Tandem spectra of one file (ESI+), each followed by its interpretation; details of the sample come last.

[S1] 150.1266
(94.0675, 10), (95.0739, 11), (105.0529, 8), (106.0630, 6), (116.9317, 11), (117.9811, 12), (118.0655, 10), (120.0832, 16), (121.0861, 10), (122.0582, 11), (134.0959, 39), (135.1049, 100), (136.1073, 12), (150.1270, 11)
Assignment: Composition C10H16N+; not identified further. Elutes at 2.1 min.
Peak assignments: m/z 134.0959 C9H12N+ loss of CH4; m/z 150.1270 C10H16N+ precursor

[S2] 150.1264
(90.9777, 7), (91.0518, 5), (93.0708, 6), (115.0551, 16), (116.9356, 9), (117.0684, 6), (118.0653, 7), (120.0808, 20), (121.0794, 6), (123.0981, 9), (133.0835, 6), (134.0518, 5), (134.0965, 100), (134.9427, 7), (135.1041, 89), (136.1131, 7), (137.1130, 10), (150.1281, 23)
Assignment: Composition C10H16N+; not identified further. Elutes at 2.7 min.
Peak assignments: m/z 93.0708 C7H9+ loss of C3H7N; m/z 120.0808 C8H10N+ loss of C2H6; m/z 134.0965 C9H12N+ loss of CH4; m/z 136.1131 C9H14N+ loss of CH2; m/z 150.1281 C10H16N+ precursor

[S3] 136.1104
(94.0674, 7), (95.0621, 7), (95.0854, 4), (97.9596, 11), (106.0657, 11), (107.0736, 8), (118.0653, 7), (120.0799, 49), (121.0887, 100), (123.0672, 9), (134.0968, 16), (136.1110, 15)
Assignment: Composition C9H14N+; not identified further. Elutes at 7.9 min.
Peak assignments: m/z 95.0854 C7H11+ loss of C2H3N; m/z 106.0657 C7H8N+ loss of C2H6; m/z 120.0799 C8H10N+ loss of CH4; m/z 136.1110 C9H14N+ precursor

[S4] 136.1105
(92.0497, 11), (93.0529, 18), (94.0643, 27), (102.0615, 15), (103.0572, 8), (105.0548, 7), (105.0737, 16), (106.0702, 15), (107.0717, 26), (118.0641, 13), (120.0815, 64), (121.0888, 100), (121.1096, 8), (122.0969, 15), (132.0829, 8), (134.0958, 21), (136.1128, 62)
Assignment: Composition C9H14N+; not identified further. Likely class: Pyridines and derivatives. Elutes at 8.5 min.
Peak assignments: m/z 92.0497 C6H6N+ loss of C3H8; m/z 94.0643 C6H8N+ loss of C3H6; m/z 120.0815 C8H10N+ loss of CH4; m/z 122.0969 C8H12N+ loss of CH2; m/z 136.1128 C9H14N+ precursor

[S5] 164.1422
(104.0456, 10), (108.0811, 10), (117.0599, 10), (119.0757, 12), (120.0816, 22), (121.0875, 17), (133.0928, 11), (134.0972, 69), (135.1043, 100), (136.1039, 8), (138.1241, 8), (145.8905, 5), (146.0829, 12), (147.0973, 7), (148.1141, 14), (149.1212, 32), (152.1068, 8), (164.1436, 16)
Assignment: Likely formula C11H17N ([M+H]+, ion C11H18N+). Likely class: Pyridines and derivatives. Elutes at 9.6 min.
Peak assignments: m/z 108.0811 C7H10N+ loss of C4H8; m/z 120.0816 C8H10N+ loss of C3H8; m/z 134.0972 C9H12N+ loss of C2H6; m/z 164.1436 C11H18N+ precursor

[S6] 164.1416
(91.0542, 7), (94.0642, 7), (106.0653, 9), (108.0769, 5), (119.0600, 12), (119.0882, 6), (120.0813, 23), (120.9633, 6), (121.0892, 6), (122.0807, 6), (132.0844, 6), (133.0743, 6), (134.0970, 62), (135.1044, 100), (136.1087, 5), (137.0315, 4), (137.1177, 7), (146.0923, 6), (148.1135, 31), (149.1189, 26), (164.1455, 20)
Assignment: Likely formula C11H17N ([M+H]+, ion C11H18N+). Likely class: Pyridines and derivatives. Elutes at 10.1 min.
Peak assignments: m/z 91.0542 C7H7+ loss of C4H11N; m/z 94.0642 C6H8N+ loss of C5H10; m/z 106.0653 C7H8N+ loss of C4H10; m/z 120.0813 C8H10N+ loss of C3H8; m/z 134.0970 C9H12N+ loss of C2H6; m/z 148.1135 C10H14N+ loss of CH4

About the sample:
Organism: Acropora yongei
MS platform: maXis
This injection: method: C18 UPLC, positive ESI, maXis Q-TOF; material: coral tissue extract; extract: 70% methanol
Project: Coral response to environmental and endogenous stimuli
